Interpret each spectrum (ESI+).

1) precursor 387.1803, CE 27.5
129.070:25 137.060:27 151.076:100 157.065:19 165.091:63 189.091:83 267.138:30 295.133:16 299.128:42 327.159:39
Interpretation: The ion is C22H27O6+. Estimated probability 0.99.
Assigned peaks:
  m/z 129.070 C10H9+
  m/z 137.060 C8H9O2+
  m/z 151.076 C9H11O2+
  m/z 157.065 C11H9O+
  m/z 165.091 C10H13O2+
  m/z 189.091 C12H13O2+
  m/z 267.138 C18H19O2+
  m/z 295.133 C19H19O3+
  m/z 299.128 C18H19O4+
  m/z 327.159 C20H23O4+

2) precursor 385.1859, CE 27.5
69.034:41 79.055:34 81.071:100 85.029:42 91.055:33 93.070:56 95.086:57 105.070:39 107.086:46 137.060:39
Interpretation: The ion is C19H29O8+. Estimated probability 0.98.
Assigned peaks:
  m/z 69.034 C4H5O+
  m/z 79.055 C6H7+
  m/z 81.071 C6H9+
  m/z 85.029 C4H5O2+
  m/z 91.055 C7H7+
  m/z 93.070 C7H9+
  m/z 95.086 C7H11+
  m/z 105.070 C8H9+
  m/z 107.086 C8H11+
  m/z 137.060 C8H9O2+

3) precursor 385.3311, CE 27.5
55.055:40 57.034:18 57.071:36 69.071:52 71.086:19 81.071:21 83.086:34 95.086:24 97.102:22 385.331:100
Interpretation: Ion C23H45O4+, likely [M+H]+ of C23H44O4; structure open. Estimated probability 0.95.
Assigned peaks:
  m/z 55.055 C4H7+
  m/z 57.034 C3H5O+
  m/z 57.071 C4H9+
  m/z 69.071 C5H9+
  m/z 71.086 C5H11+
  m/z 81.071 C6H9+
  m/z 83.086 C6H11+
  m/z 95.086 C7H11+
  m/z 97.102 C7H13+
  m/z 385.331 precursor

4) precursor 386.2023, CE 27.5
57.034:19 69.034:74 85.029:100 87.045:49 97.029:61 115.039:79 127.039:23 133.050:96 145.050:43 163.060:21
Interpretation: Ion C15H32NO10+, likely [M+NH4]+ of C15H28O10; structure open. Estimated probability 0.98.
Assigned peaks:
  m/z 57.034 C3H5O+
  m/z 69.034 C4H5O+
  m/z 85.029 C4H5O2+
  m/z 87.045 C4H7O2+
  m/z 97.029 C5H5O2+
  m/z 115.039 C5H7O3+
  m/z 127.039 C6H7O3+
  m/z 133.050 C5H9O4+
  m/z 145.050 C6H9O4+
  m/z 163.060 C6H11O5+

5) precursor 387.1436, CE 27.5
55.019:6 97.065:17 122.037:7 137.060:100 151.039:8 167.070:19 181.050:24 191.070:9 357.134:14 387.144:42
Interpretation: The ion is C21H23O7+. Estimated probability 1.00.
Assigned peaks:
  m/z 55.019 C3H3O+
  m/z 97.065 C6H9O+
  m/z 137.060 C8H9O2+
  m/z 151.039 C8H7O3+
  m/z 167.070 C9H11O3+
  m/z 181.050 C9H9O4+
  m/z 191.070 C11H11O3+
  m/z 357.134 C20H21O6+
  m/z 387.144 precursor

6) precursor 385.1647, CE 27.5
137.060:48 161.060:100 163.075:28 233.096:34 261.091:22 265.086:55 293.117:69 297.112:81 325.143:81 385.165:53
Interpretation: The ion is C22H25O6+. Estimated probability 0.99.
Assigned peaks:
  m/z 137.060 C8H9O2+
  m/z 161.060 C10H9O2+
  m/z 163.075 C10H11O2+
  m/z 233.096 C17H13O+
  m/z 265.086 C17H13O3+
  m/z 293.117 C19H17O3+
  m/z 297.112 C18H17O4+
  m/z 325.143 C20H21O4+
  m/z 385.165 precursor

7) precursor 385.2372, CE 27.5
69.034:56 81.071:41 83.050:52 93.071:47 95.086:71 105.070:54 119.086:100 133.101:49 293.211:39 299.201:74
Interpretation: Level 3: related to the [M+H]+ ion of Bufalin, CC12CCC(O)CC1CCC1C2CCC2(C)C(c3ccc(=O)oc3)CCC12O, with -H2 (-2.0157 Da). Formula C24H32O4, [M+H]+. The link is tentative.
Assigned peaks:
  m/z 81.071 C6H9+
  m/z 93.071 C7H9+
  m/z 95.086 C7H11+
  m/z 105.070 C8H9+
  m/z 119.086 C9H11+
  m/z 133.101 C10H13+

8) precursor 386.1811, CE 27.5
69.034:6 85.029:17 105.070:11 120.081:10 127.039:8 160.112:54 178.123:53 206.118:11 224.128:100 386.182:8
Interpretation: Ion C18H28NO8+, likely [M+H]+ of C18H27NO8; structure open. Estimated probability 1.00.
Ranked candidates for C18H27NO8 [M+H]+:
  21% CC(CNC(Cc1ccccc1)C(=O)O)OC1OC(CO)C(O)C(O)C1O (in silico)
  79% none of these
Assigned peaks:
  m/z 69.034 C4H5O+
  m/z 85.029 C4H5O2+
  m/z 105.070 C8H9+
  m/z 120.081 C8H10N+
  m/z 127.039 C6H7O3+
  m/z 160.112 C11H14N+
  m/z 178.123 C11H16NO+
  m/z 206.118 C12H16NO2+
  m/z 224.128 C12H18NO3+
  m/z 386.182 precursor

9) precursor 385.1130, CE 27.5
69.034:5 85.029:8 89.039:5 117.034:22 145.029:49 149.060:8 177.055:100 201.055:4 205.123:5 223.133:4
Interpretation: Ion C17H21O10+, likely [M+H]+ of C17H20O10; structure open. Estimated probability 0.83.
Ranked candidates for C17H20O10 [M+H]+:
  16% COC(=O)C=Cc1ccc(OC2OC(C(=O)O)C(O)C(O)C2O)c(OC)c1 (in silico)
  84% none of these
Assigned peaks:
  m/z 69.034 C4H5O+
  m/z 85.029 C4H5O2+
  m/z 89.039 C7H5+
  m/z 117.034 C8H5O+
  m/z 145.029 C9H5O2+
  m/z 149.060 C9H9O2+
  m/z 177.055 C10H9O3+
  m/z 201.055 C12H9O3+
  m/z 205.123 C13H17O2+
  m/z 223.133 C13H19O3+

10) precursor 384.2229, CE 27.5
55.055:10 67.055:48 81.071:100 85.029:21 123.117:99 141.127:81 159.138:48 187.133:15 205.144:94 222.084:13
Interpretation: Ion C16H34NO9+, likely [M+NH4]+ of C16H30O9; structure open. Estimated probability 0.99.
Assigned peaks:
  m/z 55.055 C4H7+
  m/z 67.055 C5H7+
  m/z 81.071 C6H9+
  m/z 85.029 C4H5O2+
  m/z 123.117 C9H15+
  m/z 141.127 C9H17O+
  m/z 159.138 C9H19O2+
  m/z 187.133 C10H19O3+
  m/z 205.144 C10H21O4+

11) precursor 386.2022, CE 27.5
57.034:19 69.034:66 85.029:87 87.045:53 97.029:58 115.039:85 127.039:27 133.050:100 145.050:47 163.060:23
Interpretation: Ion C15H32NO10+, likely [M+NH4]+ of C15H28O10; structure open. Estimated probability 0.96.
Ranked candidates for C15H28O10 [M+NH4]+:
  7% CCCCOC1OC(COC2OCC(O)C(O)C2O)C(O)C(O)C1O (in silico)
  5% CCC(C)OC1OC(COC2OCC(O)C(O)C2O)C(O)C(O)C1O (in silico)
  4% CC(C)COC1OC(COC2OCC(O)C(O)C2O)C(O)C(O)C1O (in silico)
  84% none of these
Assigned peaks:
  m/z 57.034 C3H5O+
  m/z 69.034 C4H5O+
  m/z 85.029 C4H5O2+
  m/z 87.045 C4H7O2+
  m/z 97.029 C5H5O2+
  m/z 115.039 C5H7O3+
  m/z 127.039 C6H7O3+
  m/z 133.050 C5H9O4+
  m/z 145.050 C6H9O4+
  m/z 163.060 C6H11O5+

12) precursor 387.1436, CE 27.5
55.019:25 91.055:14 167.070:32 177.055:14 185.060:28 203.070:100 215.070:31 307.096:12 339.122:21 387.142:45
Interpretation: The ion is C21H23O7+. Estimated probability 0.99.
Ranked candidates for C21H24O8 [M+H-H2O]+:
  29% COc1cc(C=CC=O)ccc1OC(CO)C(O)c1cc(OC)c(O)c(OC)c1
  3% Nitidanin, COc1cc(C2Oc3cc(C=CCO)cc(OC)c3OC2CO)cc(OC)c1O
  68% none of these
Assigned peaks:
  m/z 55.019 C3H3O+
  m/z 91.055 C7H7+
  m/z 167.070 C9H11O3+
  m/z 177.055 C10H9O3+
  m/z 185.060 C12H9O2+
  m/z 203.070 C12H11O3+
  m/z 215.070 C13H11O3+
  m/z 339.122 C20H19O5+
  m/z 387.142 precursor

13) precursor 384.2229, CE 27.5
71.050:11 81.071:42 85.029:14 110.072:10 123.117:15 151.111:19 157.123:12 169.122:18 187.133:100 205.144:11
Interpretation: Ion C16H34NO9+, likely [M+NH4]+ of C16H30O9; structure open. Estimated probability 0.98.
Assigned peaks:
  m/z 71.050 C4H7O+
  m/z 81.071 C6H9+
  m/z 85.029 C4H5O2+
  m/z 123.117 C9H15+
  m/z 151.111 C10H15O+
  m/z 157.123 C9H17O2+
  m/z 169.122 C10H17O2+
  m/z 187.133 C10H19O3+
  m/z 205.144 C10H21O4+

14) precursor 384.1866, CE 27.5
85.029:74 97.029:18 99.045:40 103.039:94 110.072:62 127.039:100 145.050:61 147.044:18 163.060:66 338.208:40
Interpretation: Ion C15H30NO10+, likely [M+NH4]+ of C15H26O10; structure open. Estimated probability 0.95.
Ranked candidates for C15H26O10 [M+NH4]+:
  22% CC(C)OC1OC(COC(=O)CC(C)(O)CC(=O)O)C(O)C(O)C1O
  13% CC(C)OC1OC(CO)C(OC(=O)CC(C)(O)CC(=O)O)C(O)C1O
  65% none of these
Assigned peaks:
  m/z 85.029 C4H5O2+
  m/z 97.029 C5H5O2+
  m/z 99.045 C5H7O2+
  m/z 103.039 C4H7O3+
  m/z 127.039 C6H7O3+
  m/z 145.050 C6H9O4+
  m/z 147.044 C9H7O2+
  m/z 163.060 C6H11O5+

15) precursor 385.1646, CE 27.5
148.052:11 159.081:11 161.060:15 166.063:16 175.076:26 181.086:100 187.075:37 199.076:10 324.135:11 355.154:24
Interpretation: The ion is C22H25O6+. Estimated probability 1.00.
Assigned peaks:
  m/z 148.052 C9H8O2+•
  m/z 159.081 C11H11O+
  m/z 161.060 C10H9O2+
  m/z 166.063 C9H10O3+•
  m/z 175.076 C11H11O2+
  m/z 181.086 C10H13O3+
  m/z 187.075 C12H11O2+
  m/z 199.076 C13H11O2+
  m/z 355.154 C21H23O5+

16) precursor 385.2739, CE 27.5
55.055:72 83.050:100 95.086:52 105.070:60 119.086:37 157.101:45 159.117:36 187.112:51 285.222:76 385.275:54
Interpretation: The ion is C25H37O3+. Estimated probability 0.99.
Assigned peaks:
  m/z 55.055 C4H7+
  m/z 83.050 C5H7O+
  m/z 95.086 C7H11+
  m/z 105.070 C8H9+
  m/z 119.086 C9H11+
  m/z 157.101 C12H13+
  m/z 159.117 C12H15+
  m/z 187.112 C13H15O+
  m/z 285.222 C20H29O+
  m/z 385.275 precursor

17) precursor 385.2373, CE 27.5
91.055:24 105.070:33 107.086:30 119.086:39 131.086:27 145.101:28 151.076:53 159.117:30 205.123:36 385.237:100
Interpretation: The ion is C24H33O4+. Estimated probability 1.00.
Assigned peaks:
  m/z 91.055 C7H7+
  m/z 105.070 C8H9+
  m/z 107.086 C8H11+
  m/z 119.086 C9H11+
  m/z 131.086 C10H11+
  m/z 145.101 C11H13+
  m/z 151.076 C9H11O2+
  m/z 159.117 C12H15+
  m/z 205.123 C13H17O2+
  m/z 385.237 precursor

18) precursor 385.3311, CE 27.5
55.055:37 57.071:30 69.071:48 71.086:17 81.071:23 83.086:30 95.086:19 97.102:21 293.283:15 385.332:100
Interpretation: Ion C23H45O4+, likely [M+H]+ of C23H44O4; structure open. Estimated probability 0.94.
Assigned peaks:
  m/z 55.055 C4H7+
  m/z 57.071 C4H9+
  m/z 69.071 C5H9+
  m/z 71.086 C5H11+
  m/z 81.071 C6H9+
  m/z 83.086 C6H11+
  m/z 95.086 C7H11+
  m/z 97.102 C7H13+
  m/z 385.332 precursor

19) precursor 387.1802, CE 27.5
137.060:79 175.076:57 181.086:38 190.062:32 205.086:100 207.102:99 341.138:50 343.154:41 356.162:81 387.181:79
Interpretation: The ion is C22H27O6+. Estimated probability 0.98.
Assigned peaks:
  m/z 137.060 C8H9O2+
  m/z 175.076 C11H11O2+
  m/z 181.086 C10H13O3+
  m/z 190.062 C11H10O3+•
  m/z 205.086 C12H13O3+
  m/z 207.102 C12H15O3+
  m/z 341.138 C20H21O5+
  m/z 343.154 C20H23O5+
  m/z 356.162 C21H24O5+•
  m/z 387.181 precursor

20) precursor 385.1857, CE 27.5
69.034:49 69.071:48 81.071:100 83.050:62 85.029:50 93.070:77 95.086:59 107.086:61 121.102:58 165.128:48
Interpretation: The ion is C19H29O8+. Estimated probability 0.98.
Assigned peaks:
  m/z 69.034 C4H5O+
  m/z 69.071 C5H9+
  m/z 81.071 C6H9+
  m/z 83.050 C5H7O+
  m/z 85.029 C4H5O2+
  m/z 93.070 C7H9+
  m/z 95.086 C7H11+
  m/z 107.086 C8H11+
  m/z 121.102 C9H13+
  m/z 165.128 C11H17O+

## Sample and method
Organism listed for the study: Solidago canadensis
Acquired on: Q Exactive
Project: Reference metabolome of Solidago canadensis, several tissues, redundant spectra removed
